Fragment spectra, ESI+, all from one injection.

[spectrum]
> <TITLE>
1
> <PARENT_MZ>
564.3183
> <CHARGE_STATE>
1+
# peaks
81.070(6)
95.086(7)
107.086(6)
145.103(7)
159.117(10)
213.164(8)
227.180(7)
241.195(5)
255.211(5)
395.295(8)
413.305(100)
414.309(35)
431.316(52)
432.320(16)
Ion C27H50NO9S+, likely [M+NH4]+ of C27H46O9S; structure open. Likely class: Steroids and steroid derivatives. (p = 0.98). Elutes at 3.9 min.
Peak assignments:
81.070: C6H9+
95.086: C7H11+
107.086: C8H11+
145.103: C8H17S+
159.117: C12H15+
213.164: C16H21+
227.180: C17H23+
241.195: C18H25+
255.211: C19H27+
395.295: C24H43O2S+
413.305: C24H45O3S+
431.316: C24H47O4S+

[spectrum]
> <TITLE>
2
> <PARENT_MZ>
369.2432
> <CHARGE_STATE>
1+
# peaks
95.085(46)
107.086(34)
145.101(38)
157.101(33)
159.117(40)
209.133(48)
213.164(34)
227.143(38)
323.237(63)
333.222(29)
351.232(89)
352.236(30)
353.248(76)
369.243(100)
The ion is C24H33O3+. May be an in-source fragment. (p = 1.00). Elutes at 3.9 min.
Peak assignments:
95.085: C7H11+
107.086: C8H11+
145.101: C11H13+
157.101: C12H13+
159.117: C12H15+
209.133: C16H17+
213.164: C16H21+
227.143: C16H19O+
323.237: C23H31O+ loss of CH2O2
333.222: C24H29O+ loss of 2 H2O
351.232: C24H31O2+ loss of H2O
369.243: C24H33O3+ (precursor)

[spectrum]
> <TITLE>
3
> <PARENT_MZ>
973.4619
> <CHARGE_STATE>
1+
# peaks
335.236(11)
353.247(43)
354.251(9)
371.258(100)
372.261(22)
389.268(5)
The ion is C48H77O16S2+. This ion alone may not settle the call. (p = 0.97). Elutes at 3.7 min.
Peak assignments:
335.236: C24H31O+
353.247: C24H33O2+
371.258: C24H35O3+
389.268: C24H37O4+

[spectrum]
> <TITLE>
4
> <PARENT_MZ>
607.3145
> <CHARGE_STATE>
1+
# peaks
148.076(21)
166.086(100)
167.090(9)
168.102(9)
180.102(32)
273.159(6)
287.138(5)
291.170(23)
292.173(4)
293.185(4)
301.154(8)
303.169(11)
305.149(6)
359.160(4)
Ion C33H43N4O7+, likely [M+H]+ of C33H42N4O7; structure open. (p = 0.96). Elutes at 3.9 min.
Peak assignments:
148.076: C9H10NO+
166.086: C9H12NO2+
168.102: C9H14NO2+
180.102: C10H14NO2+
273.159: C16H21N2O2+
287.138: C16H19N2O3+
291.170: C16H23N2O3+
301.154: C17H21N2O3+
303.169: C17H23N2O3+
305.149: C16H21N2O4+
359.160: C19H23N2O5+

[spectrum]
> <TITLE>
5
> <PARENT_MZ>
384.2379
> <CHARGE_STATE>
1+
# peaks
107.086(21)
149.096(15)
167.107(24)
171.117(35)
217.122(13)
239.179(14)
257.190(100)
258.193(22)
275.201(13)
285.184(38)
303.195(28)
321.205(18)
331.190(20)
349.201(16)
Ion C20H34NO6+, likely [M+NH4]+ of C20H30O6; structure open. (p = 0.90). Elutes at 4.0 min.
Peak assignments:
107.086: C8H11+
149.096: C10H13O+
167.107: C10H15O2+
171.117: C13H15+
239.179: C18H23+
257.190: C18H25O+
275.201: C18H27O2+
285.184: C19H25O2+ loss of CH9NO4
303.195: C19H27O3+ loss of CH7NO3
321.205: C19H29O4+ loss of CH5NO2
331.190: C20H27O4+ loss of 2 H2O + NH3
349.201: C20H29O5+ loss of H2O + NH3

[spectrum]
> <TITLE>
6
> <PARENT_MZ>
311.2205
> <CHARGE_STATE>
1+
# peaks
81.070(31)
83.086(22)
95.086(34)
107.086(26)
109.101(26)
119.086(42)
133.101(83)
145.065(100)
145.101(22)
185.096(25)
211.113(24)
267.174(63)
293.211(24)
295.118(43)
The ion is C18H31O4+. (p = 0.98). Elutes at 3.8 min.
Chance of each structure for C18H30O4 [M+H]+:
Sterebin A, CC(=O)C=CC1C(C)(O)C(O)C(O)C2C(C)(C)CCCC21C: 0.05
12-[(Z)-1-hydroxyhex-3-enoxy]dodeca-9,11-dienoic acid, CCC=CCC(O)OC=CC=CCCCCCCCC(=O)O: 0.04
other: 0.91
Peak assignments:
81.070: C6H9+
83.086: C6H11+
95.086: C7H11+
107.086: C8H11+
109.101: C8H13+
119.086: C9H11+
133.101: C10H13+
145.065: C10H9O+
145.101: C11H13+
293.211: C18H29O3+ loss of H2O

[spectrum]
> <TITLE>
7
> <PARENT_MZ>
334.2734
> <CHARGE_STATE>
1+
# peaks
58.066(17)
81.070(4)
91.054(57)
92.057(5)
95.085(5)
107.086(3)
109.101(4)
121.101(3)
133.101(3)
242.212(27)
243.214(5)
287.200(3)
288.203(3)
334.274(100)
Ion C21H36NO2+, likely [M]+ of C21H36NO2; structure open. (p = 0.93). Elutes at 3.9 min.
Chance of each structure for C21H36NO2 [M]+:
C[N+](C)(CCCCCCCCCCCC(=O)O)Cc1ccccc1 (in silico): 0.22
other: 0.78
Peak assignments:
58.066: C3H8N+
81.070: C6H9+
91.054: C7H7+
95.085: C7H11+
107.086: C8H11+
109.101: C8H13+
121.101: C9H13+
133.101: C10H13+
242.212: C14H28NO2+ loss of C7H8
334.274: C21H36NO2+ (precursor)

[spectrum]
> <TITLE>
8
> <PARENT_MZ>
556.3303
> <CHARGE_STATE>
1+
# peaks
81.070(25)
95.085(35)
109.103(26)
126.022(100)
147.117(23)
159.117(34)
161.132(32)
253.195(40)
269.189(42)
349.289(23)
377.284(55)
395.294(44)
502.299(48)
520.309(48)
Ion C29H50NO7S+, likely [M+H]+ of C29H49NO7S; structure open. (p = 0.85). Elutes at 3.8 min.
Peak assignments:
81.070: C6H9+
95.085: C7H11+
109.103: C8H13+
126.022: C2H8NO3S+
147.117: C11H15+
159.117: C12H15+
161.132: C12H17+
253.195: C19H25+
269.189: C19H25O+
349.289: C26H37+
377.284: C27H37O+
395.294: C27H39O2+
502.299: C29H44NO4S+ loss of 3 H2O
520.309: C29H46NO5S+ loss of 2 H2O

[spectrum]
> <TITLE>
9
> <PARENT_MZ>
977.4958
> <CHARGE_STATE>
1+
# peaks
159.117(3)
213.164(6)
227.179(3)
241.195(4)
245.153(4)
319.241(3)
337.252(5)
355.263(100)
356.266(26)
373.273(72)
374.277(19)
The ion is C48H81O16S2+. Likely class: Steroids and steroid derivatives. (p = 1.00). Elutes at 3.8 min.
Chance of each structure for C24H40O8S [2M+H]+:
Cholic acid 3-sulfate, CC(CCC(=O)O)C1CCC2C3C(O)CC4CC(OS(=O)(=O)O)CCC4(C)C3CC(O)C12C: 0.13
other: 0.87
Peak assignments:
213.164: C16H21+
337.252: C24H33O+
355.263: C24H35O2+
373.273: C24H37O3+

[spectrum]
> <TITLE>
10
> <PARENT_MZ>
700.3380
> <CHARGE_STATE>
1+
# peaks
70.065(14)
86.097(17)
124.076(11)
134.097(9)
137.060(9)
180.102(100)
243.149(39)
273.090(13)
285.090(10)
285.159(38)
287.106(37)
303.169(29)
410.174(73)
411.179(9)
Ion C35H50N5O8S+, likely [M+H]+ of C35H49N5O8S; structure open. Likely class: Tetrapyrroles and derivatives. (p = 0.92). Elutes at 3.7 min.
Chance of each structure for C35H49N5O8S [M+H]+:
CCC1=C(C)C(Cc2[nH]c(Cc3[nH]c(CC4NC(=O)C(C)=C4CC)c(C)c3CCC(=O)O)c(CCC(=O)NCCS(=O)(=O)O)c2C)NC1=O (in silico): 0.06
CCC1=C(C)C(Cc2[nH]c(Cc3[nH]c(CC4NC(=O)C(C)=C4CC)c(C)c3CCC(=O)NCCS(=O)(=O)O)c(CCC(=O)O)c2C)NC1=O (in silico): 0.05
other: 0.89
Peak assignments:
70.065: C4H8N+
86.097: C5H12N+
124.076: C7H10NO+
134.097: C9H12N+
137.060: C8H9O2+
180.102: C10H14NO2+
243.149: C15H19N2O+
303.169: C17H23N2O3+

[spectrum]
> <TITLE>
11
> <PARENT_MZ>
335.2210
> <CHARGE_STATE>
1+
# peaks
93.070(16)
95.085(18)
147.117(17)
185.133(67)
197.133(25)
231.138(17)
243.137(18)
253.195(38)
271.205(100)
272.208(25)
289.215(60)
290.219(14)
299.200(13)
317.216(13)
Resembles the [M+H]+ spectrum of 7beta,18-Dihydroxykaurenolide (C=C1CC23CC1CCC2C1(C)CCCC2(CO)C(=O)OC(C21)C3O, m/z 333.2060); the precursor differs by +H2. Likely C20H30O4, observed as [M+H]+. The scaffold is a hypothesis. Elutes at 3.8 min.
Peak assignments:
93.070: C7H9+
95.085: C7H11+
147.117: C11H15+
185.133: C14H17+
253.195: C19H25+ loss of CH6O4
271.205: C19H27O+ loss of CH2O2 + H2O
289.215: C19H29O2+ loss of CH2O2

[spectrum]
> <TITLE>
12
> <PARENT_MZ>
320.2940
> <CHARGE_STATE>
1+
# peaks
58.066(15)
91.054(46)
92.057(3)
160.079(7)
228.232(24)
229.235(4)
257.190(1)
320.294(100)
Ion C21H38NO+, likely [M]+ of C21H38NO; structure open. (p = 0.94). Elutes at 3.9 min.
Chance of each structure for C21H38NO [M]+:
benzyl-(12-hydroxydodecyl)-dimethylazanium, C[N+](C)(CCCCCCCCCCCCO)Cc1ccccc1: 0.49
benzyl-(11-hydroxydodecyl)-dimethylazanium, CC(O)CCCCCCCCCC[N+](C)(C)Cc1ccccc1: 0.08
benzyl-(2-hydroxydodecyl)-dimethylazanium, CCCCCCCCCCC(O)C[N+](C)(C)Cc1ccccc1: 0.05
other: 0.38
Peak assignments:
58.066: C3H8N+
91.054: C7H7+
228.232: C14H30NO+ loss of C7H8
320.294: C21H38NO+ (precursor)

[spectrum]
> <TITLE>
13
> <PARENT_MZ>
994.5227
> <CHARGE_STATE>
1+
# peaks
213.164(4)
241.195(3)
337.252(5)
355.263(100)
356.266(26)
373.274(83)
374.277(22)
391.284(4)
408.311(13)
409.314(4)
The ion is C48H84NO16S2+. This ion alone may not settle the call. (p = 0.91). Elutes at 3.8 min.
Peak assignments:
213.164: C16H21+
337.252: C24H33O+
355.263: C24H35O2+
373.274: C24H37O3+
391.284: C24H39O4+
408.311: C24H42NO4+

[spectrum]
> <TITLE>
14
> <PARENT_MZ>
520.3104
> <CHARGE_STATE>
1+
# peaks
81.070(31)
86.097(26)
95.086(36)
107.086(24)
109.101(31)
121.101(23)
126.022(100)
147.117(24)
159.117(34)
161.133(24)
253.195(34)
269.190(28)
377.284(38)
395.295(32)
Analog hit: (((7a,12b)-7,12-dihydroxy-24-oxocholan-24-yl)amino)ethanesulfonic acid | CC(CCC(=O)NCCS(=O)(=O)O)C1CCC2C3C(O)CC4CCCCC4(C)C3CC(O)C12C | [M+H-2H2O]+ | delta +56.0262 | +C3H4O. That gives C29H46NO5S+. The formula is firmer than the structure. May be an in-source fragment of scan 8. Elutes at 3.9 min.
Peak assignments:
81.070: C6H9+
95.086: C7H11+
107.086: C8H11+
109.101: C8H13+
121.101: C9H13+
126.022: C2H8NO3S+
147.117: C11H15+
159.117: C12H15+
161.133: C12H17+
269.190: C19H25O+
377.284: C27H37O+

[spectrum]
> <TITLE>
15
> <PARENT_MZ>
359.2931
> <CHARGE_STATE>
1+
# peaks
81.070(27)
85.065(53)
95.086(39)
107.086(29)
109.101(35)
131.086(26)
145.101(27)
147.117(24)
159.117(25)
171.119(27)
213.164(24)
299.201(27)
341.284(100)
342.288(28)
Level 4: C24H39O2+. Elutes at 3.9 min.
Peak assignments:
81.070: C6H9+
85.065: C5H9O+
95.086: C7H11+
107.086: C8H11+
109.101: C8H13+
131.086: C10H11+
145.101: C11H13+
147.117: C11H15+
159.117: C12H15+
213.164: C16H21+
341.284: C24H37O+ loss of H2O

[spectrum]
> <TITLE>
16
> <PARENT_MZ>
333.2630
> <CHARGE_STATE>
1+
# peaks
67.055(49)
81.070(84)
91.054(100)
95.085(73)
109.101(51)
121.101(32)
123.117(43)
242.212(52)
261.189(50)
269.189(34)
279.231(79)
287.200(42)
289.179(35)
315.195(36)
Ion C18H37O5+, likely [M+H]+ of C18H36O5; structure open. Likely class: Fatty Acyls. (p = 0.95). Elutes at 3.9 min.
Peak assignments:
67.055: C5H7+
81.070: C6H9+
91.054: C7H7+
95.085: C7H11+
109.101: C8H13+
121.101: C9H13+
123.117: C9H15+
279.231: C18H31O2+ loss of 3 H2O

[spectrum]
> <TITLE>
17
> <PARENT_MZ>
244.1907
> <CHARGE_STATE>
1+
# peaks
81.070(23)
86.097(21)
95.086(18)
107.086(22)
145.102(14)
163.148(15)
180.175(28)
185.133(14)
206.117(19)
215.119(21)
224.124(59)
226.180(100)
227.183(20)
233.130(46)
Ion C13H26NO3+, likely [M+H]+ of C13H25NO3; structure open. (p = 0.95). Elutes at 3.8 min.
Chance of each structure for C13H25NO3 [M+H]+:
12-formamidododecanoic acid, O=CNCCCCCCCCCCCC(=O)O: 0.11
other: 0.89
Peak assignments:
81.070: C6H9+
86.097: C5H12N+
95.086: C7H11+
107.086: C8H11+
145.102: C11H13+ loss of C2H13NO3
163.148: C12H19+ loss of CH7NO3
180.175: C12H22N+ loss of CH2O2 + H2O
226.180: C13H24NO2+ loss of H2O

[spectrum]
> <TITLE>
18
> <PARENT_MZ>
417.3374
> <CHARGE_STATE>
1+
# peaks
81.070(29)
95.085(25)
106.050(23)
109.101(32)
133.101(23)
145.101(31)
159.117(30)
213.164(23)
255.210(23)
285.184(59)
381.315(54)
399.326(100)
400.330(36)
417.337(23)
The ion is C27H45O3+. (p = 1.00). Elutes at 3.9 min.
Peak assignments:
81.070: C6H9+
95.085: C7H11+
109.101: C8H13+
133.101: C10H13+
145.101: C11H13+
159.117: C12H15+
213.164: C16H21+
255.210: C19H27+
381.315: C27H41O+ loss of 2 H2O
399.326: C27H43O2+ loss of H2O
417.337: C27H45O3+ (precursor)

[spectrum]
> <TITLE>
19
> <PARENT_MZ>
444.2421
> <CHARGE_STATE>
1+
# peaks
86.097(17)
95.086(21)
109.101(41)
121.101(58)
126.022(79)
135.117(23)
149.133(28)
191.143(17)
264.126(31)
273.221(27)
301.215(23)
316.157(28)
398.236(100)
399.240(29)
Ion C22H38NO6S+, likely [M+H]+ of C22H37NO6S; structure open. Likely class: Prenol lipids. (p = 0.86). Elutes at 3.9 min.
Peak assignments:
86.097: C5H12N+
95.086: C7H11+
109.101: C8H13+
121.101: C9H13+
126.022: C2H8NO3S+
135.117: C10H15+
149.133: C11H17+
191.143: C13H19O+
264.126: C11H22NO4S+
273.221: C19H29O+
301.215: C20H29O2+
316.157: C15H26NO4S+
398.236: C21H36NO4S+ loss of CH2O2

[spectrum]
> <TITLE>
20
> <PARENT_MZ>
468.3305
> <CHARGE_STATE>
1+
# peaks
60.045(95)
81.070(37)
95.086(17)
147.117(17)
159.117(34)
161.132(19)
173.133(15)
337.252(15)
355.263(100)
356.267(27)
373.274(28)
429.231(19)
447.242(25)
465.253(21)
The ion is C26H46NO6+. Likely class: Steroids and steroid derivatives. (p = 0.91). Elutes at 4.0 min.
Peak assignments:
81.070: C6H9+
95.086: C7H11+
147.117: C11H15+
159.117: C12H15+
161.132: C12H17+
173.133: C13H17+
337.252: C24H33O+
355.263: C24H35O2+
373.274: C24H37O3+ loss of C2H9NO3

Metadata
Organism: Mus musculus
MS platform: Q-Exactive
Preparation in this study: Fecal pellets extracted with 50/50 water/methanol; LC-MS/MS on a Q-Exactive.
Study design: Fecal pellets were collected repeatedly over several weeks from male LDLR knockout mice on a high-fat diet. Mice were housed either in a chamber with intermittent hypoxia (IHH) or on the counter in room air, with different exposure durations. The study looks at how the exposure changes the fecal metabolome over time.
Sample: genotype: LDLR knockout; setting: In chamber; extract: 50/50 water/methanol; dose: 8 weeks; time: collection 13; cage: 2; treatment: intermittent hypoxia (IHH); medium: high-fat diet; material: feces; latitude and longitude as deposited: 32.84 N, 117.26 W
Dataset: Mouse Fecal Metabolites
Tags: Mouse, Fecal, Feces
